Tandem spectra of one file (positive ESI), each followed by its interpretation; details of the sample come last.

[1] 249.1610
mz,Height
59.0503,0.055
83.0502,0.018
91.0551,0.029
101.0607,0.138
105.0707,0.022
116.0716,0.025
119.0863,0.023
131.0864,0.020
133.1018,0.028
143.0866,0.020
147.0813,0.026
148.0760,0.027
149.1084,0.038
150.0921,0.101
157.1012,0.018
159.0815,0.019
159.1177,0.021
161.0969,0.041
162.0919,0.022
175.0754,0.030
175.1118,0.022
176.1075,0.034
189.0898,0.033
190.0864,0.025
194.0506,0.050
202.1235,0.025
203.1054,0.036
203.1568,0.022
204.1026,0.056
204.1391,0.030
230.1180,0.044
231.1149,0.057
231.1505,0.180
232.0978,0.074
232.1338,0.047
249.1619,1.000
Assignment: Composition C14H21N2O2+; not identified further. Observed at 249 s.
Assigned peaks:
- m/z 59.0503 C3H7O+
- m/z 83.0502 C5H7O+
- m/z 91.0551 C7H7+
- m/z 101.0607 C5H9O2+
- m/z 105.0707 C8H9+
- m/z 116.0716 C5H10NO2+
- m/z 119.0863 C9H11+
- m/z 131.0864 C10H11+
- m/z 143.0866 C11H11+
- m/z 147.0813 C10H11O+
- m/z 148.0760 C9H10NO+
- m/z 149.1084 C9H13N2+
- m/z 150.0921 C9H12NO+
- m/z 157.1012 C12H13+
- m/z 159.0815 C11H11O+
- m/z 159.1177 C12H15+
- m/z 161.0969 C11H13O+
- m/z 162.0919 C10H12NO+
- m/z 176.1075 C11H14NO+
- m/z 202.1235 C13H16NO+
- m/z 204.1026 C12H14NO2+
- m/z 204.1391 C13H18NO+
- m/z 231.1505 C14H19N2O+
- m/z 232.1338 C14H18NO2+
- m/z 249.1619 C14H21N2O2+ (precursor)

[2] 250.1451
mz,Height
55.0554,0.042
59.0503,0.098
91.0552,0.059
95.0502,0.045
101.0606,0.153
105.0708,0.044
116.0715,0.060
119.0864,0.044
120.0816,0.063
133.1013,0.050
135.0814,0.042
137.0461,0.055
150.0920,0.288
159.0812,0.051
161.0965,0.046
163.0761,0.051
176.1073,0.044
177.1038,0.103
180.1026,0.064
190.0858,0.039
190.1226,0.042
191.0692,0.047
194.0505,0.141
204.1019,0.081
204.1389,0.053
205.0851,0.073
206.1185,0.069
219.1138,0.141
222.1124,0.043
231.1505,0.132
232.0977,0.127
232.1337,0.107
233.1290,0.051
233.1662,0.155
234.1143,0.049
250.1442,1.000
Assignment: Composition C14H20NO3+; not identified further. Observed at 250 s.
Assigned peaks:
- m/z 55.0554 C4H7+
- m/z 59.0503 C3H7O+
- m/z 91.0552 C7H7+
- m/z 95.0502 C6H7O+
- m/z 101.0606 C5H9O2+
- m/z 105.0708 C8H9+
- m/z 116.0715 C5H10NO2+
- m/z 119.0864 C9H11+
- m/z 120.0816 C8H10N+
- m/z 150.0920 C9H12NO+
- m/z 159.0812 C11H11O+
- m/z 161.0965 C11H13O+
- m/z 163.0761 C10H11O2+
- m/z 176.1073 C11H14NO+
- m/z 180.1026 C10H14NO2+
- m/z 204.1389 C13H18NO+
- m/z 206.1185 C12H16NO2+
- m/z 232.1337 C14H18NO2+
- m/z 234.1143 C13H16NO3+
- m/z 250.1442 C14H20NO3+ (precursor)

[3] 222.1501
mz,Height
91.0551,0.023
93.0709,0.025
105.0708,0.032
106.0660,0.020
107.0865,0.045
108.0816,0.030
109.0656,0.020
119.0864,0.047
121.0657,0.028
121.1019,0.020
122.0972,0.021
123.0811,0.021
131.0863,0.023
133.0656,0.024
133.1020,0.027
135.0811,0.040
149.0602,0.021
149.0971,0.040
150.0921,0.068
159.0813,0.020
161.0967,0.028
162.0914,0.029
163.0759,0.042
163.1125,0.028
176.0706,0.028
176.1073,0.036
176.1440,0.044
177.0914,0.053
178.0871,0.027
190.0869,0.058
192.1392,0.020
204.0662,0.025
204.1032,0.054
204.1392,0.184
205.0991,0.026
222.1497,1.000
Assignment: Composition C13H20NO2+; not identified further. Observed at 252 s.
Assigned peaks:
- m/z 91.0551 C7H7+
- m/z 93.0709 C7H9+
- m/z 105.0708 C8H9+
- m/z 106.0660 C7H8N+
- m/z 107.0865 C8H11+
- m/z 108.0816 C7H10N+
- m/z 109.0656 C7H9O+
- m/z 119.0864 C9H11+
- m/z 121.0657 C8H9O+
- m/z 122.0972 C8H12N+
- m/z 131.0863 C10H11+
- m/z 133.0656 C9H9O+
- m/z 149.0602 C9H9O2+
- m/z 149.0971 C10H13O+
- m/z 150.0921 C9H12NO+
- m/z 159.0813 C11H11O+
- m/z 161.0967 C11H13O+
- m/z 162.0914 C10H12NO+
- m/z 163.0759 C10H11O2+
- m/z 163.1125 C11H15O+
- m/z 176.1073 C11H14NO+
- m/z 176.1440 C12H18N+
- m/z 177.0914 C11H13O2+
- m/z 178.0871 C10H12NO2+
- m/z 192.1392 C12H18NO+
- m/z 204.1392 C13H18NO+
- m/z 222.1497 C13H20NO2+ (precursor)

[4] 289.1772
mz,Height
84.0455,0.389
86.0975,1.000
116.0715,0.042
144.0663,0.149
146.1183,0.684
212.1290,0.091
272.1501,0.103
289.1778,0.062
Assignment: Ion C13H25N2O5+, likely [M+H]+ of C13H24N2O5; structure open. Class: Carboxylic acids and derivatives. Observed at 252 s.
Assigned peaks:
- m/z 84.0455 C4H6NO+
- m/z 86.0975 C5H12N+
- m/z 116.0715 C5H10NO2+
- m/z 144.0663 C6H10NO3+
- m/z 146.1183 C7H16NO2+
- m/z 212.1290 C11H18NO3+
- m/z 272.1501 C13H22NO5+
- m/z 289.1778 C13H25N2O5+ (precursor)
Structure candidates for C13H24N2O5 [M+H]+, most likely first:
- COC(=O)C(N)CCC(=O)NC(CC(C)C)C(=O)OC (in silico) (0.13)
- not listed (0.87)

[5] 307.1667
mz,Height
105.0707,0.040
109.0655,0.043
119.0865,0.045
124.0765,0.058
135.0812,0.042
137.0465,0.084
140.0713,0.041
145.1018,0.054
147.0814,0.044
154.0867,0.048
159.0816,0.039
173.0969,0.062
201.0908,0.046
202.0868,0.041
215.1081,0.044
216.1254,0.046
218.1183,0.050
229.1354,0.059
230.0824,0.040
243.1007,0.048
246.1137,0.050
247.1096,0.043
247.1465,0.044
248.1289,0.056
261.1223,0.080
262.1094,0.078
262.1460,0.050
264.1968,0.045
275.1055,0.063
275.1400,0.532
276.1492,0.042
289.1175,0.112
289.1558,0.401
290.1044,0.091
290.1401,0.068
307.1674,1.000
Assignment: Composition C16H23N2O4+; not identified further. Observed at 253 s.
Assigned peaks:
- m/z 105.0707 C8H9+
- m/z 109.0655 C7H9O+
- m/z 119.0865 C9H11+
- m/z 124.0765 C7H10NO+
- m/z 140.0713 C7H10NO2+
- m/z 145.1018 C11H13+
- m/z 147.0814 C10H11O+
- m/z 154.0867 C8H12NO2+
- m/z 159.0816 C11H11O+
- m/z 173.0969 C12H13O+
- m/z 202.0868 C12H12NO2+
- m/z 215.1081 C14H15O2+
- m/z 216.1254 C10H18NO4+
- m/z 218.1183 C13H16NO2+
- m/z 229.1354 C14H17N2O+
- m/z 230.0824 C13H12NO3+
- m/z 246.1137 C14H16NO3+
- m/z 247.1096 C13H15N2O3+
- m/z 247.1465 C14H19N2O2+
- m/z 248.1289 C14H18NO3+
- m/z 262.1094 C14H16NO4+
- m/z 262.1460 C15H20NO3+
- m/z 275.1400 C15H19N2O3+
- m/z 289.1558 C16H21N2O3+
- m/z 290.1401 C16H20NO4+
- m/z 307.1674 C16H23N2O4+ (precursor)

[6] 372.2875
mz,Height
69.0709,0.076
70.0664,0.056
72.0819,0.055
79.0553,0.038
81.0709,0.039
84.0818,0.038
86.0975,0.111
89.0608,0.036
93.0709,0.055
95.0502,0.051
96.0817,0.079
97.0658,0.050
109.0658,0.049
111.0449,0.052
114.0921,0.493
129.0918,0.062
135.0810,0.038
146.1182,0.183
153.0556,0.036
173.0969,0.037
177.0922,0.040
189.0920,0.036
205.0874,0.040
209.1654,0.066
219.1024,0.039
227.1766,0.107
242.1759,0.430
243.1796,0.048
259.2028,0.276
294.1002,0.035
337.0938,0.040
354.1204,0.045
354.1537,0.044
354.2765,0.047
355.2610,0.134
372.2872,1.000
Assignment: Ion C19H38N3O4+, likely [M+H]+ of C19H37N3O4; structure open. Observed at 253 s.
Assigned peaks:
- m/z 69.0709 C5H9+
- m/z 70.0664 C4H8N+
- m/z 72.0819 C4H10N+
- m/z 79.0553 C6H7+
- m/z 81.0709 C6H9+
- m/z 84.0818 C5H10N+
- m/z 86.0975 C5H12N+
- m/z 93.0709 C7H9+
- m/z 95.0502 C6H7O+
- m/z 96.0817 C6H10N+
- m/z 97.0658 C6H9O+
- m/z 109.0658 C7H9O+
- m/z 111.0449 C6H7O2+
- m/z 114.0921 C6H12NO+
- m/z 129.0918 C7H13O2+
- m/z 146.1182 C7H16NO2+
- m/z 153.0556 C8H9O3+
- m/z 173.0969 C12H13O+
- m/z 177.0922 C11H13O2+
- m/z 189.0920 C12H13O2+
- m/z 209.1654 C12H21N2O+
- m/z 227.1766 C12H23N2O2+
- m/z 242.1759 C13H24NO3+
- m/z 259.2028 C13H27N2O3+
- m/z 354.2765 C19H36N3O3+
- m/z 355.2610 C19H35N2O4+
- m/z 372.2872 C19H38N3O4+ (precursor)

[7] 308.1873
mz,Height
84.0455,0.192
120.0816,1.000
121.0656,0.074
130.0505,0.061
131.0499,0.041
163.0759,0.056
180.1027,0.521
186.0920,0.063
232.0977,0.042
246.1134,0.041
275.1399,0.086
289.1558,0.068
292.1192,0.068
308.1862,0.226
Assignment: Ion C17H26NO4+, likely [M+H]+ of C17H25NO4; structure open. Observed at 254 s.
Assigned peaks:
- m/z 84.0455 C4H6NO+
- m/z 120.0816 C8H10N+
- m/z 121.0656 C8H9O+
- m/z 130.0505 C5H8NO3+
- m/z 131.0499 C9H7O+
- m/z 163.0759 C10H11O2+
- m/z 180.1027 C10H14NO2+
- m/z 246.1134 C14H16NO3+
- m/z 308.1862 C17H26NO4+ (precursor)

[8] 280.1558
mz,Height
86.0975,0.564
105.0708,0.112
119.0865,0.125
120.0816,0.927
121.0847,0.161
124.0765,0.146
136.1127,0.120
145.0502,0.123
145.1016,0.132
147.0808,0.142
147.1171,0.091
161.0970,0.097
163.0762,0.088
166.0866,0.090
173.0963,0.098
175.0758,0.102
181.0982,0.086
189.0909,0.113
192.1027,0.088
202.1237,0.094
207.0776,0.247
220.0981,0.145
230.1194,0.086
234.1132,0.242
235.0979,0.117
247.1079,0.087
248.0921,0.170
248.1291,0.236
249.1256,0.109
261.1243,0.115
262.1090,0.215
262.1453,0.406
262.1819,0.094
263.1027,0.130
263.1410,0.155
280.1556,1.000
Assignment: Composition C15H22NO4+; not identified further. Observed at 255 s.
Assigned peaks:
- m/z 86.0975 C5H12N+
- m/z 105.0708 C8H9+
- m/z 119.0865 C9H11+
- m/z 120.0816 C8H10N+
- m/z 124.0765 C7H10NO+
- m/z 136.1127 C9H14N+
- m/z 145.0502 C6H9O4+
- m/z 145.1016 C11H13+
- m/z 147.0808 C10H11O+
- m/z 147.1171 C11H15+
- m/z 161.0970 C11H13O+
- m/z 163.0762 C10H11O2+
- m/z 166.0866 C9H12NO2+
- m/z 173.0963 C12H13O+
- m/z 175.0758 C11H11O2+
- m/z 192.1027 C11H14NO2+
- m/z 202.1237 C13H16NO+
- m/z 220.0981 C12H14NO3+
- m/z 230.1194 C14H16NO2+
- m/z 234.1132 C13H16NO3+
- m/z 235.0979 C13H15O4+
- m/z 248.1291 C14H18NO3+
- m/z 262.1453 C15H20NO3+
- m/z 280.1556 C15H22NO4+ (precursor)

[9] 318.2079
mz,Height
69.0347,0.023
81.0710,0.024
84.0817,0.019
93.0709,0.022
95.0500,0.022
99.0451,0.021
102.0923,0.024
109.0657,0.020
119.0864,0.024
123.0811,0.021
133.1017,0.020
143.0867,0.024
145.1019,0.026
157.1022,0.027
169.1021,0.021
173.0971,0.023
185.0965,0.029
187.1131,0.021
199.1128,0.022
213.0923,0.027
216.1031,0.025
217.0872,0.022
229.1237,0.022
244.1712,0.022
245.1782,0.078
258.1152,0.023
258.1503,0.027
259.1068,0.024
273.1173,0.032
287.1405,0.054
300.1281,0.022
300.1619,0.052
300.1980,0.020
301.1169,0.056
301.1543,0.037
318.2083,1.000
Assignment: Composition C19H28NO3+; not identified further. Observed at 257 s.
Assigned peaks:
- m/z 69.0347 C4H5O+
- m/z 81.0710 C6H9+
- m/z 93.0709 C7H9+
- m/z 95.0500 C6H7O+
- m/z 99.0451 C5H7O2+
- m/z 109.0657 C7H9O+
- m/z 119.0864 C9H11+
- m/z 143.0867 C11H11+
- m/z 145.1019 C11H13+
- m/z 157.1022 C12H13+
- m/z 169.1021 C13H13+
- m/z 173.0971 C12H13O+
- m/z 185.0965 C13H13O+
- m/z 187.1131 C13H15O+
- m/z 199.1128 C14H15O+
- m/z 216.1031 C13H14NO2+
- m/z 217.0872 C13H13O3+
- m/z 229.1237 C15H17O2+
- m/z 244.1712 C16H22NO+
- m/z 245.1782 C16H23NO+•
- m/z 258.1503 C16H20NO2+
- m/z 300.1980 C19H26NO2+
- m/z 318.2083 C19H28NO3+ (precursor)

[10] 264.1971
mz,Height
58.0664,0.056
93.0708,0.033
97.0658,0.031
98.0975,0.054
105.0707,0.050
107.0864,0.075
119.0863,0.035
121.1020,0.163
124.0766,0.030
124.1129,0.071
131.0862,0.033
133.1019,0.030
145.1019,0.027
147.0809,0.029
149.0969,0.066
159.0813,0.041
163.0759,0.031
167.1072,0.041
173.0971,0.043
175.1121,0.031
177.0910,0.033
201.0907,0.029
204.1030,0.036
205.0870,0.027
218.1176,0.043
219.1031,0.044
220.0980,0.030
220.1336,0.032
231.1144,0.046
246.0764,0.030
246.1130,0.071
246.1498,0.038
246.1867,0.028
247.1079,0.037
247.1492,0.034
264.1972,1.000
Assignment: Composition C16H26NO2+; not identified further. Observed at 257 s.
Assigned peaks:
- m/z 58.0664 C3H8N+
- m/z 93.0708 C7H9+
- m/z 97.0658 C6H9O+
- m/z 98.0975 C6H12N+
- m/z 105.0707 C8H9+
- m/z 107.0864 C8H11+
- m/z 119.0863 C9H11+
- m/z 124.0766 C7H10NO+
- m/z 124.1129 C8H14N+
- m/z 131.0862 C10H11+
- m/z 145.1019 C11H13+
- m/z 147.0809 C10H11O+
- m/z 149.0969 C10H13O+
- m/z 163.0759 C10H11O2+
- m/z 167.1072 C10H15O2+
- m/z 175.1121 C12H15O+
- m/z 220.1336 C13H18NO2+
- m/z 246.1867 C16H24NO+
- m/z 264.1972 C16H26NO2+ (precursor)

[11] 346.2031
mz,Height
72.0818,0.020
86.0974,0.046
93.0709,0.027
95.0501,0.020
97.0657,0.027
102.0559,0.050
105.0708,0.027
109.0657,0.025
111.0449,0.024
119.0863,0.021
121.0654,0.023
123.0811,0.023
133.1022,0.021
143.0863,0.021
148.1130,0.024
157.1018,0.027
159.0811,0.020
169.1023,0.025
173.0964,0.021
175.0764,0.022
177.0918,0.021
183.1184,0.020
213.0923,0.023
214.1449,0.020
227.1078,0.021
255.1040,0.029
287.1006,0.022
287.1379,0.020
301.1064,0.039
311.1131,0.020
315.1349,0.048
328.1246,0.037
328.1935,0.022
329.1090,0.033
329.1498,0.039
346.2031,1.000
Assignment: Composition C20H28NO4+; not identified further. Observed at 259 s.
Assigned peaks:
- m/z 93.0709 C7H9+
- m/z 95.0501 C6H7O+
- m/z 97.0657 C6H9O+
- m/z 105.0708 C8H9+
- m/z 109.0657 C7H9O+
- m/z 111.0449 C6H7O2+
- m/z 119.0863 C9H11+
- m/z 121.0654 C8H9O+
- m/z 143.0863 C11H11+
- m/z 157.1018 C12H13+
- m/z 159.0811 C11H11O+
- m/z 169.1023 C13H13+
- m/z 173.0964 C12H13O+
- m/z 175.0764 C11H11O2+
- m/z 177.0918 C11H13O2+
- m/z 183.1184 C14H15+
- m/z 213.0923 C14H13O2+
- m/z 214.1449 C11H20NO3+
- m/z 227.1078 C15H15O2+
- m/z 328.1935 C20H26NO3+
- m/z 346.2031 C20H28NO4+ (precursor)

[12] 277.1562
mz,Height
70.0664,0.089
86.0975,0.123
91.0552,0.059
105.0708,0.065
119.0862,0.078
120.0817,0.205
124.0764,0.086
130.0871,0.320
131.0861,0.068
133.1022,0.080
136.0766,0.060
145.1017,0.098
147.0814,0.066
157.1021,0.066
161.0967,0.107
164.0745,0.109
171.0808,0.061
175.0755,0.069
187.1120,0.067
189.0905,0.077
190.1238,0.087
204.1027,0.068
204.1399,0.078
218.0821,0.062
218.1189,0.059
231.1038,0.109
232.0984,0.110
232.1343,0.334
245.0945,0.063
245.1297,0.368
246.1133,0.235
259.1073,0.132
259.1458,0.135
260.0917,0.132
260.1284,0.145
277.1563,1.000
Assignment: Composition C15H21N2O3+; not identified further. Class: Carboxylic acids and derivatives. Observed at 260 s.
Assigned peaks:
- m/z 70.0664 C4H8N+
- m/z 86.0975 C5H12N+
- m/z 91.0552 C7H7+
- m/z 105.0708 C8H9+
- m/z 119.0862 C9H11+
- m/z 120.0817 C8H10N+
- m/z 124.0764 C7H10NO+
- m/z 130.0871 C6H12NO2+
- m/z 131.0861 C10H11+
- m/z 136.0766 C8H10NO+
- m/z 145.1017 C11H13+
- m/z 147.0814 C10H11O+
- m/z 157.1021 C12H13+
- m/z 161.0967 C11H13O+
- m/z 171.0808 C12H11O+
- m/z 175.0755 C11H11O2+
- m/z 187.1120 C13H15O+
- m/z 190.1238 C12H16NO+
- m/z 204.1027 C12H14NO2+
- m/z 204.1399 C13H18NO+
- m/z 218.0821 C12H12NO3+
- m/z 218.1189 C13H16NO2+
- m/z 231.1038 C14H15O3+
- m/z 232.0984 C13H14NO3+
- m/z 232.1343 C14H18NO2+
- m/z 245.1297 C14H17N2O2+
- m/z 246.1133 C14H16NO3+
- m/z 259.1458 C15H19N2O2+
- m/z 277.1563 C15H21N2O3+ (precursor)

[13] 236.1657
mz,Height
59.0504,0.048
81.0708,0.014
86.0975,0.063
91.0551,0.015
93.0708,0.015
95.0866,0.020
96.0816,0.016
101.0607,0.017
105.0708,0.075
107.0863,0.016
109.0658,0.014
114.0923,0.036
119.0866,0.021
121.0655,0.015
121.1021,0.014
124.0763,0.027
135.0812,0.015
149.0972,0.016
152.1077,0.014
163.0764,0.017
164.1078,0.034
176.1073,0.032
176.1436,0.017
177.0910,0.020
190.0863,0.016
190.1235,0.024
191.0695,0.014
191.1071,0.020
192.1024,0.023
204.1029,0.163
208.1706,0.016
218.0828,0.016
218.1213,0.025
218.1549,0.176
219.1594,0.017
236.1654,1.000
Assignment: Composition C14H22NO2+; not identified further. Observed at 260 s.
Assigned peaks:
- m/z 59.0504 C3H7O+
- m/z 81.0708 C6H9+
- m/z 86.0975 C5H12N+
- m/z 91.0551 C7H7+
- m/z 93.0708 C7H9+
- m/z 95.0866 C7H11+
- m/z 96.0816 C6H10N+
- m/z 101.0607 C5H9O2+
- m/z 105.0708 C8H9+
- m/z 107.0863 C8H11+
- m/z 109.0658 C7H9O+
- m/z 114.0923 C6H12NO+
- m/z 119.0866 C9H11+
- m/z 121.0655 C8H9O+
- m/z 124.0763 C7H10NO+
- m/z 149.0972 C10H13O+
- m/z 152.1077 C9H14NO+
- m/z 163.0764 C10H11O2+
- m/z 164.1078 C10H14NO+
- m/z 176.1073 C11H14NO+
- m/z 176.1436 C12H18N+
- m/z 190.1235 C12H16NO+
- m/z 191.1071 C12H15O2+
- m/z 192.1024 C11H14NO2+
- m/z 208.1706 C13H22NO+
- m/z 218.1549 C14H20NO+
- m/z 236.1654 C14H22NO2+ (precursor)

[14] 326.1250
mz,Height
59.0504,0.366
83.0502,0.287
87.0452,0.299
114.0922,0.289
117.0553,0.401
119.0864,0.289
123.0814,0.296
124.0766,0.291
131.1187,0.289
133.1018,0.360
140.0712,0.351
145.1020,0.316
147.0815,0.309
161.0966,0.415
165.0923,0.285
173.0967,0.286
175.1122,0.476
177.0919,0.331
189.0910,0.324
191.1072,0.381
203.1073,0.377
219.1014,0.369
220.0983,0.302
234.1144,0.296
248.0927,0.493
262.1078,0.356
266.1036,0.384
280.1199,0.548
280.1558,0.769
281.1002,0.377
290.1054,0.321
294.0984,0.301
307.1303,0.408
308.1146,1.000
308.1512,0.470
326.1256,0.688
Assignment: Composition C15H20NO7+; not identified further. Observed at 260 s.
Assigned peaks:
- m/z 59.0504 C3H7O+
- m/z 83.0502 C5H7O+
- m/z 87.0452 C4H7O2+
- m/z 114.0922 C6H12NO+
- m/z 117.0553 C5H9O3+
- m/z 119.0864 C9H11+
- m/z 124.0766 C7H10NO+
- m/z 140.0712 C7H10NO2+
- m/z 145.1020 C11H13+
- m/z 147.0815 C10H11O+
- m/z 161.0966 C11H13O+
- m/z 165.0923 C10H13O2+
- m/z 173.0967 C12H13O+
- m/z 175.1122 C12H15O+
- m/z 177.0919 C11H13O2+
- m/z 191.1072 C12H15O2+
- m/z 203.1073 C13H15O2+
- m/z 220.0983 C12H14NO3+
- m/z 234.1144 C13H16NO3+
- m/z 248.0927 C13H14NO4+
- m/z 262.1078 C14H16NO4+
- m/z 266.1036 C13H16NO5+
- m/z 280.1199 C14H18NO5+
- m/z 290.1054 C15H16NO5+
- m/z 294.0984 C14H16NO6+
- m/z 308.1146 C15H18NO6+
- m/z 326.1256 C15H20NO7+ (precursor)

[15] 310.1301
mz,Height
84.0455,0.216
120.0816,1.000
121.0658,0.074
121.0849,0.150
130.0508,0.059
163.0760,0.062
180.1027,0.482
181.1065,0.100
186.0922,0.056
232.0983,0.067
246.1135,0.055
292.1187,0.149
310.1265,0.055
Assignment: Ion C15H20NO6+, likely [M+H]+ of C15H19NO6; structure open. Class: Carboxylic acids and derivatives. Observed at 262 s.
Assigned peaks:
- m/z 84.0455 C4H6NO+
- m/z 120.0816 C8H10N+
- m/z 121.0658 C8H9O+
- m/z 130.0508 C5H8NO3+
- m/z 163.0760 C10H11O2+
- m/z 180.1027 C10H14NO2+
- m/z 186.0922 C12H12NO+
- m/z 232.0983 C13H14NO3+
- m/z 246.1135 C14H16NO3+
- m/z 292.1187 C15H18NO5+

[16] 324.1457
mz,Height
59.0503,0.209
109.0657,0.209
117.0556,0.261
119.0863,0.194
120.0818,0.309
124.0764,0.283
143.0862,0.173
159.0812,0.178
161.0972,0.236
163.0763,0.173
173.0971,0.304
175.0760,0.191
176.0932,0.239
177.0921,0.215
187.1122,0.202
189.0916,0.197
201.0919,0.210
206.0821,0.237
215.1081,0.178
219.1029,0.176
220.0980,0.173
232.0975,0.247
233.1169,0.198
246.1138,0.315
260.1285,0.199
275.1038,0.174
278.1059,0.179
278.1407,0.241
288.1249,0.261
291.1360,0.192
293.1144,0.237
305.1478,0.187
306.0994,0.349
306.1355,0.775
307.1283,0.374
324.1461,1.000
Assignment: Composition C16H22NO6+; not identified further. Observed at 262 s.
Assigned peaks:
- m/z 59.0503 C3H7O+
- m/z 109.0657 C7H9O+
- m/z 117.0556 C5H9O3+
- m/z 119.0863 C9H11+
- m/z 120.0818 C8H10N+
- m/z 124.0764 C7H10NO+
- m/z 143.0862 C11H11+
- m/z 159.0812 C11H11O+
- m/z 161.0972 C11H13O+
- m/z 163.0763 C10H11O2+
- m/z 173.0971 C12H13O+
- m/z 175.0760 C11H11O2+
- m/z 176.0932 C7H14NO4+
- m/z 177.0921 C11H13O2+
- m/z 187.1122 C13H15O+
- m/z 189.0916 C12H13O2+
- m/z 201.0919 C13H13O2+
- m/z 206.0821 C11H12NO3+
- m/z 215.1081 C14H15O2+
- m/z 219.1029 C13H15O3+
- m/z 220.0980 C12H14NO3+
- m/z 232.0975 C13H14NO3+
- m/z 246.1138 C14H16NO3+
- m/z 260.1285 C15H18NO3+
- m/z 278.1407 C15H20NO4+
- m/z 288.1249 C16H18NO4+
- m/z 306.1355 C16H20NO5+
- m/z 324.1461 C16H22NO6+ (precursor)

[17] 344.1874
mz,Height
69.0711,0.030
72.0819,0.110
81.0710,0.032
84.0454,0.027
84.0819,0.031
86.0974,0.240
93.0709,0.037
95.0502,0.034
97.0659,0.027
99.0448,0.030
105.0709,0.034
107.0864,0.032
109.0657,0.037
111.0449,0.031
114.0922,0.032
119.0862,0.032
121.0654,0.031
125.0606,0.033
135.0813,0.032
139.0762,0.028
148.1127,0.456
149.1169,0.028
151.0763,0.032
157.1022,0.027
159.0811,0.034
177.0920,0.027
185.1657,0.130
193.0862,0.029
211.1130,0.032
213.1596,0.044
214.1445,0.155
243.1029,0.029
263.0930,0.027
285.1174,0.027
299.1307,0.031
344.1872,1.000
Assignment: Composition C20H26NO4+; not identified further. Observed at 264 s.
Assigned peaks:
- m/z 69.0711 C5H9+
- m/z 72.0819 C4H10N+
- m/z 81.0710 C6H9+
- m/z 84.0454 C4H6NO+
- m/z 84.0819 C5H10N+
- m/z 86.0974 C5H12N+
- m/z 93.0709 C7H9+
- m/z 95.0502 C6H7O+
- m/z 97.0659 C6H9O+
- m/z 99.0448 C5H7O2+
- m/z 105.0709 C8H9+
- m/z 107.0864 C8H11+
- m/z 109.0657 C7H9O+
- m/z 111.0449 C6H7O2+
- m/z 114.0922 C6H12NO+
- m/z 119.0862 C9H11+
- m/z 121.0654 C8H9O+
- m/z 125.0606 C7H9O2+
- m/z 139.0762 C8H11O2+
- m/z 148.1127 C10H14N+
- m/z 151.0763 C9H11O2+
- m/z 157.1022 C12H13+
- m/z 159.0811 C11H11O+
- m/z 177.0920 C11H13O2+
- m/z 193.0862 C11H13O3+
- m/z 211.1130 C15H15O+
- m/z 214.1445 C11H20NO3+
- m/z 243.1029 C15H15O3+
- m/z 299.1307 C18H19O4+
- m/z 344.1872 C20H26NO4+ (precursor)

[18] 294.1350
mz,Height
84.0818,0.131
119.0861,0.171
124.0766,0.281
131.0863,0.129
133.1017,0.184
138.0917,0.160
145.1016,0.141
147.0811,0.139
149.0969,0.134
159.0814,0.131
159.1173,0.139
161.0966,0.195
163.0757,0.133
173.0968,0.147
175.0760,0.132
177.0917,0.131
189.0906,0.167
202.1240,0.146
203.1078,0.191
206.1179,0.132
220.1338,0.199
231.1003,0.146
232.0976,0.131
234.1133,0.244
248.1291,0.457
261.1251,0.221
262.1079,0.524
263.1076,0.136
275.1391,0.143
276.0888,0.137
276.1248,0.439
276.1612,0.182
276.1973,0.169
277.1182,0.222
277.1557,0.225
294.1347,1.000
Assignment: Composition C15H20NO5+; not identified further. Observed at 265 s.
Assigned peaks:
- m/z 84.0818 C5H10N+
- m/z 119.0861 C9H11+
- m/z 124.0766 C7H10NO+
- m/z 131.0863 C10H11+
- m/z 138.0917 C8H12NO+
- m/z 145.1016 C11H13+
- m/z 147.0811 C10H11O+
- m/z 149.0969 C10H13O+
- m/z 159.0814 C11H11O+
- m/z 159.1173 C12H15+
- m/z 161.0966 C11H13O+
- m/z 163.0757 C10H11O2+
- m/z 173.0968 C12H13O+
- m/z 175.0760 C11H11O2+
- m/z 177.0917 C11H13O2+
- m/z 202.1240 C13H16NO+
- m/z 203.1078 C13H15O2+
- m/z 206.1179 C12H16NO2+
- m/z 220.1338 C13H18NO2+
- m/z 232.0976 C13H14NO3+
- m/z 234.1133 C13H16NO3+
- m/z 248.1291 C14H18NO3+
- m/z 262.1079 C14H16NO4+
- m/z 276.1248 C15H18NO4+
- m/z 294.1347 C15H20NO5+ (precursor)

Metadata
Source given for the study: environmental samples
Sample: extract: PPL solid-phase extraction; material: algae extract 45% in marine DOM; method: laboratory 12
Title: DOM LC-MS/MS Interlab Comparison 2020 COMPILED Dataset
